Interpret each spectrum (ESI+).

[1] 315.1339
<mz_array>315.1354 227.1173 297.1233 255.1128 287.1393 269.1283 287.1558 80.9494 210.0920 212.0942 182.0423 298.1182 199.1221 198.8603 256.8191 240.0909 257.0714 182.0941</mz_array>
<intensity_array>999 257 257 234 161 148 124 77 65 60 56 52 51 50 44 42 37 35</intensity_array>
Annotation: The ion is C17H19N2O4+. Likely class: Tetrapyrroles and derivatives. Elutes at 0.4 min.
Peaks: 182.0941 = C10H14O3+•; 199.1221 = C13H15N2+; 210.0920 = C14H12NO+; 212.0942 = C13H12N2O+•; 227.1173 = C14H15N2O+ (C3H4O3 lost); 240.0909 = C14H12N2O2+•; 255.1128 = C15H15N2O2+ (C2H4O2 lost); 269.1283 = C16H17N2O2+ (CH2O2 lost); 287.1393 = C16H19N2O3+ (CO lost); 297.1233 = C17H17N2O3+ (H2O lost); 315.1354 = C17H19N2O4+ (precursor)

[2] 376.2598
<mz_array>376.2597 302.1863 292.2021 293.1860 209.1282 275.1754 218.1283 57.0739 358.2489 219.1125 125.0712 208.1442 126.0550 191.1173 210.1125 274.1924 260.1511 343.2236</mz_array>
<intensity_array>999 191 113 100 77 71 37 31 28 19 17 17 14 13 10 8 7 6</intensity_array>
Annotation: The ion is C21H34N3O3+. Likely class: Benzene and substituted derivatives. Elutes at 0.6 min.
Peaks: 125.0712 = C6H9N2O+; 126.0550 = C6H8NO2+; 191.1173 = C11H15N2O+; 208.1442 = C11H18N3O+; 209.1282 = C11H17N2O2+; 210.1125 = C11H16NO3+; 218.1283 = C12H16N3O+; 219.1125 = C12H15N2O2+; 274.1924 = C16H24N3O+; 275.1754 = C16H23N2O2+; 292.2021 = C16H26N3O2+ (C5H8O lost); 293.1860 = C16H25N2O3+ (C5H9N lost); 302.1863 = C17H24N3O2+ (C4H10O lost); 358.2489 = C21H32N3O2+ (H2O lost); 376.2597 = C21H34N3O3+ (precursor)

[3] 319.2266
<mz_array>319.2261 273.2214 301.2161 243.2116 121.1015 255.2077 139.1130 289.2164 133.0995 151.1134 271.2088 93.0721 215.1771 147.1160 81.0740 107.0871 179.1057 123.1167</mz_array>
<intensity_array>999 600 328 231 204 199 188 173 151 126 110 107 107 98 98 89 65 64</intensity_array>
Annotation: Ion C20H31O3+, likely [M+H]+ of C20H30O3; structure open. Elutes at 0.7 min.
Peaks: 121.1015 = C9H13+; 123.1167 = C9H15+; 139.1130 = C9H15O+; 147.1160 = C11H15+; 179.1057 = C11H15O2+; 243.2116 = C18H27+ (C2H4O3 lost); 273.2214 = C19H29O+ (CH2O2 lost); 289.2164 = C19H29O2+ (CH2O lost); 301.2161 = C20H29O2+ (H2O lost); 319.2261 = C20H31O3+ (precursor)
Possible structures (probability): Steviol, C=C1CC23CCC4C(C)(C(=O)O)CCCC4(C)C2CCC1(O)C3 as [M+H]+, p=0.20; Isosteviol, CC12CCC3C(CCC4C(C)(C(=O)O)CCCC34C)(CC1=O)C2 as [M+H]+, p=0.14; C=C1CCC2C(C)(C(=O)O)CCCC2(C)C1CCC(=CCO)CO as [M+H-H2O]+, p=0.13; Pterokaurene L3, C=C1CC23CCC4C(C)(C(=O)O)CCCC4(C)C2(O)CCC1C3 as [M+H]+, p=0.03; none of these, p=0.50

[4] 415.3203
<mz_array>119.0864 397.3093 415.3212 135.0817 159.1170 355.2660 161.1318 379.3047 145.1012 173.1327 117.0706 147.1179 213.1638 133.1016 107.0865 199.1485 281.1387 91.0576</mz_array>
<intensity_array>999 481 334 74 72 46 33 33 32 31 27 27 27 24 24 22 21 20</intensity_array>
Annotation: The ion is C27H43O3+. Likely class: Steroids and steroid derivatives. Elutes at 0.7 min.
Peaks: 119.0864 = C9H11+; 135.0817 = C9H11O+; 159.1170 = C12H15+; 397.3093 = C27H41O2+ (H2O lost); 415.3212 = C27H43O3+ (precursor)

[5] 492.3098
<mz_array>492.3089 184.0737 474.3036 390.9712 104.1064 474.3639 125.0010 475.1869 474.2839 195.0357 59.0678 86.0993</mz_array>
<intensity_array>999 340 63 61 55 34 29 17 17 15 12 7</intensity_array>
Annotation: Level 3: LPC 16:2 | C24H46NO7P | [M+H]+. Elutes at 1.0 min.
Peaks: 104.1064 = C5H14NO+; 125.0010 = C2H6O4P+; 184.0737 = C5H15NO4P+; 492.3089 = C24H47NO7P+ (precursor)

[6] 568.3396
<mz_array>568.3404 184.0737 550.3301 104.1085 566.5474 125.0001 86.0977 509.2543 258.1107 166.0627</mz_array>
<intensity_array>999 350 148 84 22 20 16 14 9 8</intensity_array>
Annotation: lysophosphatidylcholine; LPC 22:6; C30H50NO7P; [M+H]+. Double-bond position and branching are not determined. Elutes at 1.3 min.
Peaks: 125.0001 = C2H6O4P+; 184.0737 = C5H15NO4P+; 550.3301 = C30H49NO6P+ (H2O lost); 568.3404 = C30H51NO7P+ (precursor)

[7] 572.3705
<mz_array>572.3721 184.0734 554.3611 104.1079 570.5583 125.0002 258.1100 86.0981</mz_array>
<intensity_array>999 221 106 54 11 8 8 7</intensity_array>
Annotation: Lipid: LPC 22:4 (C30H54NO7P, [M+H]+). Double-bond position and branching are not determined. Elutes at 1.8 min.
Peaks: 104.1079 = C5H14NO+; 184.0734 = C5H15NO4P+; 554.3611 = C30H53NO6P+ (H2O lost); 572.3721 = C30H55NO7P+ (precursor)

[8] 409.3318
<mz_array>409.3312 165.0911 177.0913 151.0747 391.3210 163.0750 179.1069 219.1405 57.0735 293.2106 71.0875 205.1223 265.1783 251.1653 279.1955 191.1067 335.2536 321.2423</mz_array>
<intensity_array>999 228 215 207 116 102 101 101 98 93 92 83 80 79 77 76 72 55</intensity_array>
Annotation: Tentative composition C25H45O4+. Elutes at 2.0 min.
Peaks: 151.0747 = C9H11O2+; 163.0750 = C10H11O2+; 165.0911 = C10H13O2+; 177.0913 = C11H13O2+; 179.1069 = C11H15O2+; 191.1067 = C12H15O2+; 205.1223 = C13H17O2+; 251.1653 = C15H23O3+; 279.1955 = C17H27O3+; 293.2106 = C18H29O3+; 321.2423 = C20H33O3+ (C5H12O lost); 391.3210 = C25H43O3+ (H2O lost); 409.3312 = C25H45O4+ (precursor)

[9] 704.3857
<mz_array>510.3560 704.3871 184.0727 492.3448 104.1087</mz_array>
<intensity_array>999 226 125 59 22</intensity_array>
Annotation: Best formula C44H50FN3O4 as [M+H]+; not identified further. Elutes at 2.1 min.
Peaks: 492.3448 = C32H46NO3+; 704.3871 = C44H51FN3O4+ (precursor)

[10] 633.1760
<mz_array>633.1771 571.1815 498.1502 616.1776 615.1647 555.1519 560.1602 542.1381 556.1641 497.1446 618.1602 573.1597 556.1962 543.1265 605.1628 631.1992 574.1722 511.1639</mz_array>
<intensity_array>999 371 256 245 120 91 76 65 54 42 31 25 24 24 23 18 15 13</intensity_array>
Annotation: Level 4: C26H31ClF2N4O10 | [M+H]+. Elutes at 2.8 min.
Peaks: 556.1641 = C25H29ClF2N3O7+ (CH3NO3 lost); 560.1602 = C24H29ClF2N3O8+ (C2H3NO2 lost); 573.1597 = C24H28ClF2N4O8+ (C2H4O2 lost); 615.1647 = C26H30ClF2N4O9+ (H2O lost); 616.1776 = C26H31ClF2N4O9+•; 633.1771 = C26H32ClF2N4O10+ (precursor)

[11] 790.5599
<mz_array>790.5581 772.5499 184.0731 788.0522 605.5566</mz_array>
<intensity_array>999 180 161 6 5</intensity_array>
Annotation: The ion is C42H81NO10P+. Likely class: Glycerophospholipids. Elutes at 3.5 min.
Peaks: 184.0731 = C5H15NO4P+; 772.5499 = C42H79NO9P+ (H2O lost); 790.5581 = C42H81NO10P+ (precursor)

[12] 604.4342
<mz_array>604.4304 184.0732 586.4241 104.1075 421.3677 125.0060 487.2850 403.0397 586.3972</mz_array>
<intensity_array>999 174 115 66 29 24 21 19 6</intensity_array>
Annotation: lysophosphatidylcholine; LPC 24:2; C32H62NO7P; [M+H]+. Elutes at 3.7 min.
Peaks: 104.1075 = C5H14NO+; 184.0732 = C5H15NO4P+; 421.3677 = C27H49O3+; 586.4241 = C32H61NO6P+ (H2O lost); 604.4304 = C32H63NO7P+ (precursor)

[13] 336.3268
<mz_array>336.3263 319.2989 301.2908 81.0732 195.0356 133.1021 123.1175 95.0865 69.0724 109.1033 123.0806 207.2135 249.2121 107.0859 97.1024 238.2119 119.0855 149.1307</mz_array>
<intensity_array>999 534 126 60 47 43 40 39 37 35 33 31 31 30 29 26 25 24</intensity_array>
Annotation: Tentative composition C22H42NO+. Elutes at 3.9 min.
Peaks: 95.0865 = C7H11+; 97.1024 = C7H13+; 107.0859 = C8H11+; 119.0855 = C9H11+; 123.0806 = C8H11O+; 123.1175 = C9H15+; 133.1021 = C10H13+; 301.2908 = C22H37+ (H2O + NH3 lost); 319.2989 = C22H39O+ (NH3 lost); 336.3263 = C22H42NO+ (precursor)

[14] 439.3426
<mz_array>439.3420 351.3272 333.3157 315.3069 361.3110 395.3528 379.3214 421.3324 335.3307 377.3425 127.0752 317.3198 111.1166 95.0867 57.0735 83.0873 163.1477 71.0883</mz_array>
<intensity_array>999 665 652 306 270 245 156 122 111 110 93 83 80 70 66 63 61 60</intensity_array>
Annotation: The ion is C26H47O5+. Elutes at 4.0 min.
Peaks: 111.1166 = C8H15+; 127.0752 = C7H11O2+; 163.1477 = C12H19+; 315.3069 = C23H39+; 317.3198 = C23H41+; 333.3157 = C23H41O+; 335.3307 = C23H43O+; 351.3272 = C23H43O2+ (C3H4O3 lost); 361.3110 = C24H41O2+ (C2H6O3 lost); 377.3425 = C25H45O2+ (CH2O3 lost); 379.3214 = C24H43O3+ (C2H4O2 lost); 395.3528 = C25H47O3+ (CO2 lost); 421.3324 = C26H45O4+ (H2O lost); 439.3420 = C26H47O5+ (precursor)

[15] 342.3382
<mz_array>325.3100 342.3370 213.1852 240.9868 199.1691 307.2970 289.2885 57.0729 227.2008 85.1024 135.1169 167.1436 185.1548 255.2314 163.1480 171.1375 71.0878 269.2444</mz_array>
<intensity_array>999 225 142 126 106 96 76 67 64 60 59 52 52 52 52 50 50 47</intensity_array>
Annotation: The ion is C21H44NO2+. Elutes at 4.1 min.
Peaks: 135.1169 = C10H15+; 163.1480 = C12H19+; 167.1436 = C11H19O+; 171.1375 = C10H19O2+; 185.1548 = C11H21O2+; 199.1691 = C12H23O2+; 213.1852 = C13H25O2+; 227.2008 = C14H27O2+; 255.2314 = C16H31O2+ (C5H13N lost); 289.2885 = C21H37+ (2 H2O + NH3 lost); 325.3100 = C21H41O2+ (NH3 lost); 342.3370 = C21H44NO2+ (precursor)
Possible structures for C21H40O2 [M+NH4]+ (probability): 10-[(1R,2S)-2-octylcyclopropyl]decanoic acid, CCCCCCCCC1CC1CCCCCCCCCC(=O)O, p=0.10; none of these, p=0.90

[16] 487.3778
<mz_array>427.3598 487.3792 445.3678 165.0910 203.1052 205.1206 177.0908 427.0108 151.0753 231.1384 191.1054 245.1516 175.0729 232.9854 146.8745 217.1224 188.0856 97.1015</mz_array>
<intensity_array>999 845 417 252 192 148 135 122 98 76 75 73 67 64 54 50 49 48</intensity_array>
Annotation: The ion is C31H51O4+. Elutes at 4.8 min.
Peaks: 97.1015 = C7H13+; 151.0753 = C9H11O2+; 165.0910 = C10H13O2+; 177.0908 = C11H13O2+; 217.1224 = C14H17O2+; 231.1384 = C15H19O2+; 427.3598 = C29H47O2+ (C2H4O2 lost); 445.3678 = C29H49O3+ (C2H2O lost); 487.3792 = C31H51O4+ (precursor)

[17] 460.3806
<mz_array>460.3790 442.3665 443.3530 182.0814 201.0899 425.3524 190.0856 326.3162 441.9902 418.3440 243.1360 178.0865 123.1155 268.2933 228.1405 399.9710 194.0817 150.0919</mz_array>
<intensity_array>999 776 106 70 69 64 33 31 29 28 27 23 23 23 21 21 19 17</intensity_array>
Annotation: The ion is C29H50NO3+. Elutes at 4.9 min.
Peaks: 182.0814 = C9H12NO3+; 190.0856 = C11H12NO2+; 201.0899 = C13H13O2+; 442.3665 = C29H48NO2+ (H2O lost); 443.3530 = C29H47O3+ (NH3 lost); 460.3790 = C29H50NO3+ (precursor)

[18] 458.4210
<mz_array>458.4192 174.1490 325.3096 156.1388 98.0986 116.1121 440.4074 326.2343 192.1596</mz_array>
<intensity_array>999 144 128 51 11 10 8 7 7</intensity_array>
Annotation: Ion C27H56NO4+, likely [M+H]+ of C27H55NO4; structure open. Elutes at 5.2 min.
Peaks: 156.1388 = C9H18NO+; 174.1490 = C9H20NO2+; 192.1596 = C9H22NO3+; 325.3096 = C21H41O2+; 440.4074 = C27H54NO3+ (H2O lost); 458.4192 = C27H56NO4+ (precursor)
Possible structures for C27H55NO4 [M+H]+ (probability): CCCCCCCCCCCCCCCCCC(=O)OC(C)CN(CC(C)O)CC(C)O (in silico), p=0.10; none of these, p=0.90

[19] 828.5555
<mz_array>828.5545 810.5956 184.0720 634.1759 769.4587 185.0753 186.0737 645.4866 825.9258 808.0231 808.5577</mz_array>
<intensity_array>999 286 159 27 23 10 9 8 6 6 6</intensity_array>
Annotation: Level 3: PC 40:9 | C48H78NO8P | [M+H]+. Elutes at 5.4 min.
Peaks: 184.0720 = C9H12O4+•; 828.5545 = C48H79NO8P+ (precursor)

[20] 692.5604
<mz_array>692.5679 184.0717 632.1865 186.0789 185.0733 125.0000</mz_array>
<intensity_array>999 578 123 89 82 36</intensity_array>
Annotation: ether phosphatidylcholine; PC O-30:0; C38H78NO7P; [M+H]+. Only the total of carbons and double bonds is known. Elutes at 5.5 min.
Peaks: 125.0000 = C2H6O4P+; 692.5679 = C38H79NO7P+ (precursor)

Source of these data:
Sample origin: Rattus norvegicus
Sample metadata: method: QTOF positive mode; material: plasma
Title: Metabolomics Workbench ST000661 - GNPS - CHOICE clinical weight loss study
